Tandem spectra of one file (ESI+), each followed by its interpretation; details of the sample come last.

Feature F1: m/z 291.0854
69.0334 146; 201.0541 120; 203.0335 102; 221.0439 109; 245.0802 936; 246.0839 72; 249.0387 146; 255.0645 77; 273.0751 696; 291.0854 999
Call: Ion C15H15O6+, likely [M+H]+ of C15H14O6; structure open. (p = 0.95). Observed at 6.3 min.
Peak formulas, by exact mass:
69.0334 = C4H5O+
201.0541 = C12H9O3+ loss of C3H6O3
203.0335 = C11H7O4+ loss of C4H8O2
221.0439 = C11H9O5+ loss of C4H6O
245.0802 = C14H13O4+ loss of CH2O2
249.0387 = C12H9O6+ loss of C3H6
255.0645 = C15H11O4+ loss of 2 H2O
273.0751 = C15H13O5+ loss of H2O
291.0854 = precursor
Candidates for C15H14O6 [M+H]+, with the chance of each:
COc1cc2c(c(C(=O)O)c1)C1=C(CO2)C(=O)CC(C)O1, p=42%
none of these, p=58%

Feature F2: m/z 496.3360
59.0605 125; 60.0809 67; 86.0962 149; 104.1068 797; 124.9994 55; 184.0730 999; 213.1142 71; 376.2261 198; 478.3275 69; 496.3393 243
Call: Composition C24H51NO7P+; not identified further. (p = 1.00). Observed at 6.5 min.
Peak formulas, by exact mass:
60.0809 = C3H10N+
86.0962 = C5H12N+
104.1068 = C5H14NO+
124.9994 = C2H6O4P+
184.0730 = C5H15NO4P+
478.3275 = C24H49NO6P+ loss of H2O
496.3393 = precursor

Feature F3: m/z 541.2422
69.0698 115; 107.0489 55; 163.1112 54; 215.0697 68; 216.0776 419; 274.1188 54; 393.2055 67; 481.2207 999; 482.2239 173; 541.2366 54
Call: Ion C30H37O9+, likely [M+H]+ of C30H36O9; structure open. Another ion of the same compound would help confirm this. (p = 0.92). Observed at 6.5 min.
Peak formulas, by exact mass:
69.0698 = C5H9+
107.0489 = C7H7O+
163.1112 = C11H15O+
215.0697 = C13H11O3+
216.0776 = C13H12O3+•
393.2055 = C25H29O4+
481.2207 = C28H33O7+ loss of C2H4O2
541.2366 = precursor

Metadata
Species named by the depositors: Alternaria
MS platform: Q Exactive
Method: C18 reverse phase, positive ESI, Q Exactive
Extract: ethyl acetate
Dataset: Chemical and Genetic Fungal Diversity
MassIVE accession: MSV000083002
